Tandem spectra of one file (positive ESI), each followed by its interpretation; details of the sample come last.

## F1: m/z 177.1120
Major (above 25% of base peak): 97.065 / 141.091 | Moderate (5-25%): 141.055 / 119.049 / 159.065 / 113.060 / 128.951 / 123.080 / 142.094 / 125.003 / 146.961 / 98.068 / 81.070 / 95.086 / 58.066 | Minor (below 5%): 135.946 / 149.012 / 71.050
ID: Ion C8H17O4+, likely [M+H]+ of C8H16O4; structure open. Observed at 42 s.
Assigned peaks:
- 81.070 C6H9+
- 95.086 C7H11+
- 97.065 C6H9O+
- 113.060 C6H9O2+
- 123.080 C8H11O+
- 141.091 C8H13O2+

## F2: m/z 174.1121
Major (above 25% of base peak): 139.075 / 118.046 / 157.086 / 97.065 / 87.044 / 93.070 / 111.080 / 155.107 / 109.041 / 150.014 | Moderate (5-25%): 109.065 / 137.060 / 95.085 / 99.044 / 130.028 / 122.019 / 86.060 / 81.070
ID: Ion C8H16NO3+, likely [M+NH4]+ of C8H12O3; structure open. Observed at 66 s.
Assigned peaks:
- 81.070 C6H9+
- 87.044 C4H7O2+
- 93.070 C7H9+
- 95.085 C7H11+
- 97.065 C6H9O+
- 99.044 C5H7O2+
- 109.065 C7H9O+
- 111.080 C7H11O+
- 139.075 C8H11O2+
- 157.086 C8H13O3+

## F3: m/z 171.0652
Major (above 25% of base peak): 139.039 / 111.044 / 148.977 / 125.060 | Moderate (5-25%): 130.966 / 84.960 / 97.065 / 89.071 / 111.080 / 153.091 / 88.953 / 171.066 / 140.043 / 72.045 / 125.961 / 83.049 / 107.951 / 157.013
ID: Ion C8H11O4+, likely [M+H]+ of C8H10O4; structure open. Observed at 56 s.
Assigned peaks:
- 83.049 C5H7O+
- 97.065 C6H9O+
- 111.044 C6H7O2+
- 125.060 C7H9O2+
- 139.039 C7H7O3+
- 171.066 C8H11O4+ (precursor)

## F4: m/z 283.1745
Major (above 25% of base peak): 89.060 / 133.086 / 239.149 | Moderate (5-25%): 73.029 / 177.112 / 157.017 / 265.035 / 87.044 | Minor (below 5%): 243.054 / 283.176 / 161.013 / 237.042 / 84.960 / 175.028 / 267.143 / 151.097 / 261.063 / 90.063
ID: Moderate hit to Hexaethylene glycol, OCCOCCOCCOCCOCCOCCO; C12H26O7 as [M+H]+. The formula is firmer than the structure. Class: Organooxygen compounds. Observed at 49 s.
Assigned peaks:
- 87.044 C4H7O2+
- 89.060 C4H9O2+
- 133.086 C6H13O3+
- 151.097 C6H15O4+
- 177.112 C8H17O4+
- 239.149 C10H23O6+
- 283.176 C12H27O7+ (precursor)

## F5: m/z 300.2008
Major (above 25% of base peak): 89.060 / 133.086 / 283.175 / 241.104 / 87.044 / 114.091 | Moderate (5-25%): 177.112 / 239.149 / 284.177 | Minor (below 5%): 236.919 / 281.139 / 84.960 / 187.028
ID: Ion formula C12H30NO7+; adduct and structure open. Class: Organooxygen compounds. Observed at 67 s.
Assigned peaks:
- 87.044 C4H7O2+
- 89.060 C4H9O2+
- 133.086 C6H13O3+
- 239.149 C10H23O6+
- 283.175 C12H27O7+

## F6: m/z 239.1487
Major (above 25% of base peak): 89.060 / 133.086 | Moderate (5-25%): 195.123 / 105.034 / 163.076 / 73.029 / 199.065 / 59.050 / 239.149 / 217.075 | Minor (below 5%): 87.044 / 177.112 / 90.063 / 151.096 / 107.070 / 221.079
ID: Ion formula C10H23O6+; adduct and structure open. Class: Organooxygen compounds. May be an in-source fragment. Observed at 59 s.
Assigned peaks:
- 59.050 C3H7O+
- 73.029 C3H5O2+
- 87.044 C4H7O2+
- 89.060 C4H9O2+
- 105.034 C7H5O+
- 133.086 C6H13O3+
- 177.112 C8H17O4+
- 195.123 C8H19O5+
- 239.149 C10H23O6+ (precursor)

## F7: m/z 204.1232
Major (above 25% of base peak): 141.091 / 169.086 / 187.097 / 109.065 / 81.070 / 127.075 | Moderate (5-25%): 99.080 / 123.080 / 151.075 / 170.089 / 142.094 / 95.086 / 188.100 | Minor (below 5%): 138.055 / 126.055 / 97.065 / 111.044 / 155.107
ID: Level 3: related to the [M+NH4]+ ion of gamma-Octanolactone, CCCCC1CCC(=O)O1, with +CO2 (+43.9898 Da). Formula C9H14O4, [M+NH4]+. Treat the relationship as a lead only. Observed at 52 s.
Assigned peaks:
- 81.070 C6H9+
- 111.044 C6H7O2+
- 127.075 C7H11O2+
- 141.091 C8H13O2+
- 151.075 C9H11O2+
- 169.086 C9H13O3+
- 187.097 C9H15O4+

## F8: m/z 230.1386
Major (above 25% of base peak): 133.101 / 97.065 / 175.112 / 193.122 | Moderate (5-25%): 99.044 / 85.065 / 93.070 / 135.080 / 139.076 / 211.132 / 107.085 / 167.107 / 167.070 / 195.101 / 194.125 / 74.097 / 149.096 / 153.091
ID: Ion C11H20NO4+, likely [M+NH4]+ of C11H16O4; structure open. Observed at 68 s.
Assigned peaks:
- 85.065 C5H9O+
- 93.070 C7H9+
- 97.065 C6H9O+
- 99.044 C5H7O2+
- 107.085 C8H11+
- 133.101 C10H13+
- 135.080 C9H11O+
- 139.076 C8H11O2+
- 149.096 C10H13O+
- 153.091 C9H13O2+
- 167.070 C9H11O3+
- 167.107 C10H15O2+
- 195.101 C11H15O3+

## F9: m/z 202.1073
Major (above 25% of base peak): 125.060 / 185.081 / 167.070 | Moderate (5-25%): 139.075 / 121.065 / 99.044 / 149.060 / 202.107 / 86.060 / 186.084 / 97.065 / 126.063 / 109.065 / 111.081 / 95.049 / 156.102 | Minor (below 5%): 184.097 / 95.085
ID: Ion formula C9H16NO4+; adduct and structure open. Observed at 57 s.
Assigned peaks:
- 95.049 C6H7O+
- 95.085 C7H11+
- 97.065 C6H9O+
- 99.044 C5H7O2+
- 109.065 C7H9O+
- 111.081 C7H11O+
- 121.065 C8H9O+
- 125.060 C7H9O2+
- 139.075 C8H11O2+
- 149.060 C9H9O2+
- 156.102 C8H14NO2+
- 167.070 C9H11O3+
- 184.097 C9H14NO3+
- 185.081 C9H13O4+
- 202.107 C9H16NO4+ (precursor)

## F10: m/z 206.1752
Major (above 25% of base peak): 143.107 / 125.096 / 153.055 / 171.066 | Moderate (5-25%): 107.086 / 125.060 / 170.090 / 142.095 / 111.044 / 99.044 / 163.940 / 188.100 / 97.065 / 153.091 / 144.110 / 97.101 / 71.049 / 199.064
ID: Ion C10H24NO3+, likely [M+NH4]+ of C10H20O3; structure open. Observed at 58 s.
Assigned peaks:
- 71.049 C4H7O+
- 97.065 C6H9O+
- 97.101 C7H13+
- 99.044 C5H7O2+
- 107.086 C8H11+
- 125.096 C8H13O+
- 143.107 C8H15O2+

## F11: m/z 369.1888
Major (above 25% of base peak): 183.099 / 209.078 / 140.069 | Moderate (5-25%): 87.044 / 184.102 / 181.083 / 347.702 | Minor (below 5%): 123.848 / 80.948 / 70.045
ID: No confident match or formula. Observed at 67 s.

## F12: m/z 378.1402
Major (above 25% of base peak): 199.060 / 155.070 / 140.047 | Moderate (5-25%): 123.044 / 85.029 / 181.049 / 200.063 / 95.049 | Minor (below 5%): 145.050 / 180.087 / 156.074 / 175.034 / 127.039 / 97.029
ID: [M+NH4]+ of C15H20O10: Glucosyringic acid, COc1cc(C(=O)O)cc(OC)c1OC1OC(CO)C(O)C(O)C1O, or an isomer much like it. Class: Tannins. Observed at 63 s.
Possible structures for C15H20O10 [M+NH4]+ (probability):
- Glucosyringic acid, COc1cc(C(=O)O)cc(OC)c1OC1OC(CO)C(O)C(O)C1O 0.40
- Benzoic acid + 1O, 2MeO, O-Hex, COc1cc(C(=O)OC2OC(CO)C(O)C(O)C2O)cc(OC)c1O 0.12
- not listed 0.48
Assigned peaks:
- 85.029 C4H5O2+
- 95.049 C6H7O+
- 123.044 C7H7O2+
- 140.047 C7H8O3+•
- 155.070 C8H11O3+
- 181.049 C9H9O4+
- 199.060 C9H11O5+

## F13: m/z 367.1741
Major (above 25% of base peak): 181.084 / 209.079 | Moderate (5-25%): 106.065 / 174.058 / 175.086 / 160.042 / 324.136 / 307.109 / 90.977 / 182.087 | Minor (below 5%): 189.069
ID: Unassigned. Observed at 74 s.

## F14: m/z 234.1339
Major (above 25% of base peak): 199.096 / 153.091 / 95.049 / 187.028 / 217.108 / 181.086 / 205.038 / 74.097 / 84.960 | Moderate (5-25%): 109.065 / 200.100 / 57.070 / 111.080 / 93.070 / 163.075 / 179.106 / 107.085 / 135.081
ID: Ion formula C10H20NO5+; adduct and structure open. Observed at 66 s.
Assigned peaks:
- 57.070 C4H9+
- 93.070 C7H9+
- 95.049 C6H7O+
- 107.085 C8H11+
- 109.065 C7H9O+
- 111.080 C7H11O+
- 135.081 C9H11O+
- 153.091 C9H13O2+
- 163.075 C10H11O2+
- 181.086 C10H13O3+
- 199.096 C10H15O4+
- 217.108 C10H17O5+

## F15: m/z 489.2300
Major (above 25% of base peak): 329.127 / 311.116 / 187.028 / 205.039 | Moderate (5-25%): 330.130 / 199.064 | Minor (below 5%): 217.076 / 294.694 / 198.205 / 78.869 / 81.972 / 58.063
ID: No confident match or formula. Observed at 64 s.

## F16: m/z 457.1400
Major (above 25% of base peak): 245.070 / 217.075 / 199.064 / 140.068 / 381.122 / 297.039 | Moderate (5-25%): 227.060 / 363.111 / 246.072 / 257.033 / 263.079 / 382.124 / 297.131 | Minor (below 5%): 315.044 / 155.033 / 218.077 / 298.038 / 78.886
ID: No annotation. Observed at 62 s.

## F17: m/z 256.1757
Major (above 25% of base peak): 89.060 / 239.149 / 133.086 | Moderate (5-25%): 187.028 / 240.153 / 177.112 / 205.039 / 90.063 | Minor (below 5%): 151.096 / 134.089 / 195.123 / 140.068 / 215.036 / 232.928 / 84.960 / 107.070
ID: pentaethylene glycol, OCCOCCOCCOCCOCCO; C10H22O6, [M+NH4]+. No standard was run. Class: Organooxygen compounds. Observed at 62 s.
Possible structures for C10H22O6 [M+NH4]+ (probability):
- pentaethylene glycol, OCCOCCOCCOCCOCCO 0.90
- not listed 0.10
Assigned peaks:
- 89.060 C4H9O2+ (piece *CCOCCO)
- 133.086 C6H13O3+ (piece *CCOCCOCCO)
- 151.096 C6H15O4+ (piece *OCCOCCOCCO)
- 177.112 C8H17O4+ (piece *CCOCCOCCOCCO)
- 239.149 C10H23O6+

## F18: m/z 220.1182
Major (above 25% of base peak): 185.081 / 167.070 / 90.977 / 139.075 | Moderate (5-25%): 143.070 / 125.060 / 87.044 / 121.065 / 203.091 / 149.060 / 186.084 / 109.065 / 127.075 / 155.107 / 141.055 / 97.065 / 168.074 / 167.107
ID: Ion C9H18NO5+, likely [M+NH4]+ of C9H14O5; structure open. Observed at 51 s.
Possible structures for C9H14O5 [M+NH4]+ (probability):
- 3-hydroxy-4-(6-oxooxan-2-yl)butanoic acid, O=C(O)CC(O)CC1CCCC(=O)O1 0.04
- 4-oxononanedioic acid, O=C(O)CCCCC(=O)CCC(=O)O 0.04
- O=C(O)CCC1CCC(CC(=O)O)O1 (in silico) 0.03
- not listed 0.89
Assigned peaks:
- 87.044 C4H7O2+
- 97.065 C6H9O+
- 109.065 C7H9O+
- 121.065 C8H9O+
- 125.060 C7H9O2+
- 127.075 C7H11O2+
- 139.075 C8H11O2+
- 141.055 C7H9O3+
- 143.070 C7H11O3+
- 149.060 C9H9O2+
- 167.070 C9H11O3+
- 185.081 C9H13O4+
- 203.091 C9H15O5+

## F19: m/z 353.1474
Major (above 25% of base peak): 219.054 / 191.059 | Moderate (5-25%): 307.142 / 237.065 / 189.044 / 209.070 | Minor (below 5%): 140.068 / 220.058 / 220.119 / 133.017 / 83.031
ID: No annotation. Observed at 43 s.

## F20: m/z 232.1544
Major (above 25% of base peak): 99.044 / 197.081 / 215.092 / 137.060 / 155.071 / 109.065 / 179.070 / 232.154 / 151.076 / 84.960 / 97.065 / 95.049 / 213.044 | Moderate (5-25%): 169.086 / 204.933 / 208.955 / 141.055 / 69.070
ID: Ion C11H22NO4+, likely [M+NH4]+ of C11H18O4; structure open. Observed at 54 s.
Assigned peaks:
- 69.070 C5H9+
- 95.049 C6H7O+
- 97.065 C6H9O+
- 99.044 C5H7O2+
- 109.065 C7H9O+
- 137.060 C8H9O2+
- 151.076 C9H11O2+
- 155.071 C8H11O3+
- 169.086 C9H13O3+
- 232.154 C11H22NO4+ (precursor)

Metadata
Source: Homo sapiens
Mass spectrometer: Q Exactive
Study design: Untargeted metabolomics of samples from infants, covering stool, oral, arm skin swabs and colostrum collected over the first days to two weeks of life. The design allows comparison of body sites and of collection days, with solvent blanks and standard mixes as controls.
Run details: material: oral cavity swab; extract: ethanol-water (9:1); method: C18 reverse phase, positive ESI, Q Exactive; time: day 9
MassIVE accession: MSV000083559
